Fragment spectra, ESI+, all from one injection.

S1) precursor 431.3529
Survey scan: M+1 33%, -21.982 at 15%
strong (>30%): 167.0703 [C9H11O3+] 431.3536 [precursor]
medium (5-30%): 71.0854 [C5H11+] 83.0853 [C6H11+] 95.0855 [C7H11+] 137.0597 [C8H9O2+] 151.0754 [C9H11O2+] 164.9206 165.0548 [C9H9O3+] 165.0910 [C10H13O2+] 177.0910 [C11H13O2+] 179.0705 [C10H11O3+] 193.0861 [C11H13O3+] 203.1071 [C13H15O2+] 207.1019 [C12H15O3+] 217.1224 [C14H17O2+] 221.1173 [C13H17O3+] 413.3438
Assignment: Composition C28H47O3+; not identified further. tR 336 s. Collision energy 35.

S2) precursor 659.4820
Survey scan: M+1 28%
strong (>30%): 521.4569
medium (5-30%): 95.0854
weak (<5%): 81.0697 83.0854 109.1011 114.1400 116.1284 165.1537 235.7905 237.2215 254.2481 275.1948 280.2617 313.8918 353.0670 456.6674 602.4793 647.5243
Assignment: No confident match or formula. tR 341 s. Collision energy 35.

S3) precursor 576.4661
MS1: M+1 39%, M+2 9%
strong (>30%): 105.0003 [C3H5O2S+] 345.2099 531.4081 [C30H59O5S+]
medium (5-30%): 73.0283 [C3H5O2+] 85.1010 [C6H13+] 97.1010 [C7H13+] 111.1166 [C8H15+] 273.1883 [C15H29O2S+] 291.1987 [C15H31O3S+]
weak (<5%): 77.0054 83.0854 89.0597 123.0107 [C3H7O3S+] 133.0857 147.0473 185.1901 513.3974 559.3843
Assignment: C32H66NO5S+; most likely C32H62O5S as [M+NH4]+. No structure assigned. Class: Carboxylic acids and derivatives. tR 341 s. Collision energy 35.

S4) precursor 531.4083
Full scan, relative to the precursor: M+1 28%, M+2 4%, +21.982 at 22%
strong (>30%): 105.0004 [C3H5O2S+]
medium (5-30%): 71.0854 [C5H11+] 73.0283 [C3H5O2+] 85.1011 [C6H13+] 97.1011 [C7H13+] 111.1167 [C8H15+] 273.1888 [C15H29O2S+] 291.1989 [C15H31O3S+] 345.2100 [C18H33O4S+]
weak (<5%): 77.0055 [C2H5OS+] 83.0855 [C6H11+] 83.9758 123.0111 [C3H7O3S+] 147.0478 159.0109 [C6H7O3S+] 160.8697 279.8914 513.5146
Assignment: Level 3: C30H58O5S | [M+H]+ | CCCCCCCCCCCCOC(=O)CCSCCC(=O)OCCCCCCC(O)CCCCC or isomer Branching and double-bond position are not determined by this spectrum. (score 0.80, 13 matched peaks) Possibly an in-source product of S3. tR 343 s. Collision energy 35.

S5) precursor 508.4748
strong (>30%): 262.2529 [C18H32N+]
medium (5-30%): 71.0854 [C5H11+] 73.0284 [C3H5O2+] 89.0596 133.0858 250.2531 [C17H32N+] 280.2634 [C18H34NO+] 490.4627 [C32H60NO2+]
weak (<5%): 84.9939 109.1266 172.8983 242.9296 406.3317 436.3907
Assignment: C32H62NO3+; most likely C32H61NO3 as [M+H]+. No structure assigned. tR 345 s. Collision energy 35.

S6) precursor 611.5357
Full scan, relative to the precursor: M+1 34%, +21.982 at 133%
strong (>30%): 112.0391 [C5H6NO2+] 140.0342 [C6H6NO3+] 158.0447 [C6H8NO4+] 494.4940 [C32H64NO2+] 576.4990 [C36H66NO4+]
medium (5-30%): 76.0392 [C2H6NO2+] 84.0443 [C4H6NO+] 89.0597 100.0392 [C4H6NO2+] 130.0495 [C5H8NO3+] 133.0858 157.0600 [C6H9N2O3+] 162.9656 501.5216 512.5042 [C32H66NO3+] 593.5265 [C36H69N2O4+] 594.5092 [C36H68NO5+] 611.5282 [precursor]
Assignment: Composition C36H71N2O5+; not identified further. tR 353 s. Collision energy 35.

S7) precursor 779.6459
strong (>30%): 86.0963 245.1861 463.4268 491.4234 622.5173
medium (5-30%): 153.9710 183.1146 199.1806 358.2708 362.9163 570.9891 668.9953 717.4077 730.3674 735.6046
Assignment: Unassigned. tR 361 s. Collision energy 35.

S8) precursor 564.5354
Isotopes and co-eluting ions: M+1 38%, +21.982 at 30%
strong (>30%): 546.5253 [C36H68NO2+]
medium (5-30%): 83.0855 [C6H11+] 89.0596 95.0855 [C7H11+] 97.1012 [C7H13+] 109.1012 [C8H13+] 133.0861 135.1169 [C10H15+] 149.1325 [C11H17+] 195.1916 247.2424 [C18H31+] 265.2523 [C18H33O+] 282.2793 [C18H36NO+] 359.0296 429.0893 529.4983 [C36H65O2+] 564.5363 [precursor]
weak (<5%): 162.9256
Assignment: Composition C36H70NO3+; not identified further. tR 369 s. Collision energy 35.

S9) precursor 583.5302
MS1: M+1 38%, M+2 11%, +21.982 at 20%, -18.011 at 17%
strong (>30%): 247.2421 [C18H31+] 265.2527 [C18H33O+] 283.2633 [C18H35O2+]
medium (5-30%): 81.0697 [C6H9+] 83.0854 [C6H11+] 85.1010 [C6H13+] 89.0595 95.0854 [C7H11+] 97.1010 [C7H13+] 109.1009 [C8H13+] 121.1010 [C9H13+] 135.1166 [C10H15+] 139.1115 [C9H15O+] 149.1324 [C11H17+] 153.1273 [C10H17O+] 163.1481 [C12H19+] 529.4989 [C36H65O2+] 547.5103 [C36H67O3+]
Assignment: C36H71O5+; most likely C36H70O5 as [M+H]+. No structure assigned. Class: Fatty Acyls. tR 375 s. Collision energy 35.
Structure candidates for C36H70O5 [M+H]+, most likely first: 12-(12-hydroxyoctadecanoyloxy)octadecanoic acid, CCCCCCC(O)CCCCCCCCCCC(=O)OC(CCCCCC)CCCCCCCCCCC(=O)O: 16%; 12-(7-hydroxyoctadecanoyloxy)octadecanoic acid, CCCCCCCCCCCC(O)CCCCCC(=O)OC(CCCCCC)CCCCCCCCCCC(=O)O: 5%; 8-hydroxyoctadecanoyl 8-hydroxyoctadecanoate, CCCCCCCCCCC(O)CCCCCCC(=O)OC(=O)CCCCCCC(O)CCCCCCCCCC: 3%; none of these: 76%

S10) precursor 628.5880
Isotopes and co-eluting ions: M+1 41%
strong (>30%): 89.0596 133.0858 265.2526 [C18H33O+] 283.2633 [C18H35O2+]
medium (5-30%): 81.0699 [C6H9+] 85.1011 [C6H13+] 87.0440 [C4H7O2+] 97.1012 [C7H13+] 103.0388 [C4H7O3+] 109.1008 [C8H13+] 139.1118 [C9H15O+] 177.1118 227.2006 [C14H27O2+] 241.2161 [C15H29O2+] 247.2421 [C18H31+] 415.2544 529.4971 [C36H65O2+] 547.5089 [C36H67O3+]
Assignment: C38H78NO5+; most likely C38H74O5 as [M+NH4]+. No structure assigned. tR 375 s. Collision energy 35.

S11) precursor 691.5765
strong (>30%): 184.0733 [C5H15NO4P+]
medium (5-30%): 84.9604 89.0595 97.0192 101.8580 131.1114 155.9802 330.7529 559.5103
Assignment: sphingomyelin; SM 33:0;O2; C38H79N2O6P; [M+H]+. tR 377 s. Collision energy 35.

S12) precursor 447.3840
strong (>30%): 135.0802 [C9H11O+] 163.0751 [C10H11O2+] 165.0909 [C10H13O2+] 429.3737 [C29H49O2+]
medium (5-30%): 71.0854 [C5H11+] 74.0211 85.1012 [C6H13+] 89.0596 107.0854 [C8H11+] 133.0858 199.2129 246.7533 256.7165 290.0136 386.7081 401.3796 428.8495 447.3835 [precursor]
Assignment: Composition C29H51O3+; not identified further. Class: Prenol lipids. tR 380 s. Collision energy 35.

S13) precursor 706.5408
strong (>30%): 184.0747 [C12H10NO+]
medium (5-30%): 86.0969 [C5H12N+] 125.0005 [C2H6O4P+] 185.0781 186.0790 565.5428
weak (<5%): 87.1003 107.0336 135.0556 302.1081 368.3707 589.8727
Assignment: Fragments are those of a phosphatidylcholine. Mass fits PC 30:0, C38H76NO8P, as [M+H]+. tR 381 s. Collision energy 35.

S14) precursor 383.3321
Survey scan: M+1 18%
strong (>30%): 383.3318 [precursor]
medium (5-30%): 81.0697 [C6H9+] 95.0853 [C7H11+] 161.0961 [C11H13O+] 175.1120 [C12H15O+] 247.2420 [C18H31+]
weak (<5%): 62.9519 82.9339 97.0646 [C6H9O+] 107.0851 [C8H11+] 109.1012 [C8H13+] 121.1011 [C9H13+] 130.9474 131.0854 135.1167 [C10H15+] 149.0963 [C10H13O+] 163.1479 [C12H19+] 298.8913
Assignment: Tentative: Cholest-4,6-Dien-3-One (C27H42O, [M+H]+), CC(C)CCCC(C)C1CCC2C3C=CC4=CC(=O)CCC4(C)C3CCC12C, or a close isomer. Belongs to Lipids and lipid-like molecules / Steroids and steroid derivatives. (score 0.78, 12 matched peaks). tR 382 s. Collision energy 35.

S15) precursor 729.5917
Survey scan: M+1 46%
strong (>30%): 184.0746 [C12H10NO+]
medium (5-30%): 86.0969 [C5H12N+] 125.0007 [C2H6O4P+]
weak (<5%): 104.1076 133.0868 729.5972 [precursor]
Assignment: Fragments are those of a sphingomyelin. Mass fits SM 36:2;O2, C41H81N2O6P, as [M+H]+. tR 392 s. Collision energy 35.

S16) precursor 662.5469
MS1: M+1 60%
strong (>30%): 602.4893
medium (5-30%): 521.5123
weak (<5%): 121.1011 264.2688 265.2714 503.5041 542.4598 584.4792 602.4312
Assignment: Not annotated. tR 397 s. Collision energy 35.

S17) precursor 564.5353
strong (>30%): 89.0596 133.0858 546.5250 [C36H68NO2+] 564.5364 [precursor]
medium (5-30%): 84.9789 98.0686 149.1322 [C11H17+] 223.0639 246.1015 282.2798 [C18H36NO+] 330.7696 359.0286 429.0899 471.4094 546.5972
Assignment: Composition C36H70NO3+; not identified further. tR 401 s. Collision energy 35.

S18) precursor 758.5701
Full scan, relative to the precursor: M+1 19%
strong (>30%): 184.0734 [C5H15NO4P+]
medium (5-30%): 86.0963 [C5H12N+] 758.5718 [precursor]
weak (<5%): 124.9998 [C2H6O4P+] 283.2629 383.2430 467.3747
Assignment: Level 3: PC 34:2 | C42H80NO8P | [M+H]+. tR 401 s. Collision energy 35.

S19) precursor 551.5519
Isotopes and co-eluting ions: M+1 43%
strong (>30%): 86.0963 [C5H12N+] 313.3213 [C19H41N2O+] 341.3531 [C21H45N2O+] 551.5513 [precursor]
medium (5-30%): 296.2948 [C19H38NO+] 324.3262 [C21H42NO+]
weak (<5%): 83.0854 85.1011 89.0595 95.0853 103.1228 [C5H15N2+] 109.1010 211.2056 228.2320 313.2996 313.3425 341.3287 341.3777
Assignment: C35H71N2O2+; most likely C35H70N2O2 as [M+H]+. No structure assigned. Class: Fatty Acyls. tR 405 s. Collision energy 35.
Structure candidates for C35H70N2O2 [M+H]+, most likely first: CCCCCCCCCCCCCCCC(=O)NCCCCCNC(=O)CCCCCCCCCCCCC (in silico): 18%; none of these: 82%

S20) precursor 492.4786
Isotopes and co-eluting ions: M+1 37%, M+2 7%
strong (>30%): 236.2373 [C16H30N+] 264.2686 [C18H34N+]
medium (5-30%): 82.0650 [C5H8N+] 89.0596 224.2373 [C15H30N+] 252.2685 [C17H34N+] 254.2479 [C16H32NO+] 282.2792 [C18H36NO+] 474.4683 [C32H60NO+] 492.4783 [precursor]
weak (<5%): 71.0855 81.0698 85.1011 95.0854 133.0858 228.2324 256.2632 462.4673
Assignment: Composition C32H62NO2+; not identified further. Class: Sphingolipids. tR 406 s. Collision energy 35.

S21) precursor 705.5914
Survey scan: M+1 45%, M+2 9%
strong (>30%): 184.0733 [C5H15NO4P+]
medium (5-30%): 86.0964 [C5H12N+] 124.9998 [C2H6O4P+]
weak (<5%): 104.1069 705.5895 [precursor]
Assignment: Composition C39H82N2O6P+; not identified further. Class: Sphingolipids. tR 408 s. Collision energy 35.

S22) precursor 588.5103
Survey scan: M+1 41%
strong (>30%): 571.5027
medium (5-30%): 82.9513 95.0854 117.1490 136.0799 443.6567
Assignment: No confident match or formula. tR 409 s. Collision energy 35.

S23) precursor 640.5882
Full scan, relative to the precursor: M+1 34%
strong (>30%): 283.2633 [C18H35O2+] 640.5887 [precursor]
medium (5-30%): 89.0595 133.0857 623.5100
weak (<5%): 77.9794 85.1011 156.0426 161.1194 177.1126 189.1074 255.2309 278.9299 311.2952 [C20H39O2+] 487.1756 526.3887
Assignment: Ion formula probably C39H78NO5+. tR 411 s. Collision energy 35.

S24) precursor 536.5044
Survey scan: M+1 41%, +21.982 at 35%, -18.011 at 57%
strong (>30%): 262.2530 [C18H32N+]
medium (5-30%): 250.2530 [C17H32N+] 280.2635 [C18H34NO+] 518.4937 [C34H64NO2+]
weak (<5%): 81.0698 82.0650 89.0596 95.0854 96.0806 236.2375 256.2636 264.2687 299.0617 488.4829 500.4833
Assignment: Composition C34H66NO3+; not identified further. Class: Sphingolipids. tR 412 s. Collision energy 35.

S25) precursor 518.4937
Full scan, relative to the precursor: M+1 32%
strong (>30%): 262.2530 [C18H32N+]
medium (5-30%): 250.2529 [C17H32N+] 264.2686 [C18H34N+] 280.2636 [C18H34NO+] 518.4938 [precursor]
weak (<5%): 81.0697 82.0650 89.0595 95.0854 120.0443 236.2374 256.2635 476.3360 488.4844 500.4834
Assignment: Composition C34H64NO2+; not identified further. tR 414 s. Collision energy 35.

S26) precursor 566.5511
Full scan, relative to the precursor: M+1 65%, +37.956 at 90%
strong (>30%): 282.2792 [C18H36NO+] 284.2950 [C18H38NO+] 548.5406 [C36H70NO2+] 566.5546 [precursor]
medium (5-30%): 83.0854 [C6H11+] 89.0595 95.0854 [C7H11+] 121.1013 [C9H13+] 149.1327 [C11H17+] 265.2528 [C18H33O+] 276.2683 [C19H34N+] 300.2892 [C18H38NO2+] 311.2944 [C20H39O2+]
weak (<5%): 81.0700 [C6H9+] 99.9207 111.1166 [C8H15+] 251.0547 420.1396
Assignment: C36H72NO3+; most likely C36H71NO3 as [M+H]+. No structure assigned. tR 423 s. Collision energy 35.
Structure candidates for C36H71NO3 [M+H]+, most likely first: N-stearoyl-3-ketodihydrosphingosine, CCCCCCCCCCCCCCCCCC(=O)NC(CO)C(=O)CCCCCCCCCCCCCCC: 30%; none of these: 70%

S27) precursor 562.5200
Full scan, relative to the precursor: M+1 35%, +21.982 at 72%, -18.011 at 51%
strong (>30%): 262.2531 [C18H32N+] 264.2689 [C18H34N+] 544.5101 [C36H66NO2+]
medium (5-30%): 82.0650 [C5H8N+] 89.0596 95.0853 [C7H11+] 133.0859 250.2529 [C17H32N+] 252.2689 [C17H34N+] 280.2636 [C18H34NO+] 282.2794 [C18H36NO+] 526.4998 [C36H64NO+]
weak (<5%): 73.0282 81.0698 [C6H9+] 87.0442 177.1123 544.4713 544.5621
Assignment: Cer 36:3;O2, C36H67NO3, [M+H]+; ceramide by its class-specific fragments. tR 427 s. Collision energy 35.

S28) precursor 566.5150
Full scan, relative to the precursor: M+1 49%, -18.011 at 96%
strong (>30%): 276.2688 [C19H34N+]
medium (5-30%): 81.0700 [C6H9+] 83.0854 [C6H11+] 95.0854 [C7H11+] 107.0855 [C8H11+] 108.0806 [C7H10N+] 109.1010 [C8H13+] 135.1164 [C10H15+] 259.2421 [C19H31+] 272.2589 [C16H34NO2+] 282.2794 [C18H36NO+] 284.2945 [C18H38NO+] 294.2804 311.2939 [C20H39O2+] 368.3164 [C22H42NO3+] 530.4946 [C35H64NO2+] 548.5038 [C35H66NO3+] 548.5415
Assignment: Composition C35H68NO4+; not identified further. tR 429 s. Collision energy 35.

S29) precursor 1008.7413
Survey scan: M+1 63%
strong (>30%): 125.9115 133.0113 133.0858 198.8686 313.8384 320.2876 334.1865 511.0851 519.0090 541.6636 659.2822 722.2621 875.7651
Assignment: Not annotated. tR 430 s. Collision energy 35.

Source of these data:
Sample origin: Homo sapiens
MS platform: Obitrap ID-X Tribrid
Study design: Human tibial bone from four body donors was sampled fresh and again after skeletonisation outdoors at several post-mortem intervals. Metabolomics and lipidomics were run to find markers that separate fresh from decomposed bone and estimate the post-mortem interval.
Material: tibial bone
Method: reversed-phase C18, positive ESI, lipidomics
Decomposition stage: Skeletonised
Time: 834 days post-mortem
Clinical group: deceased body donor
Data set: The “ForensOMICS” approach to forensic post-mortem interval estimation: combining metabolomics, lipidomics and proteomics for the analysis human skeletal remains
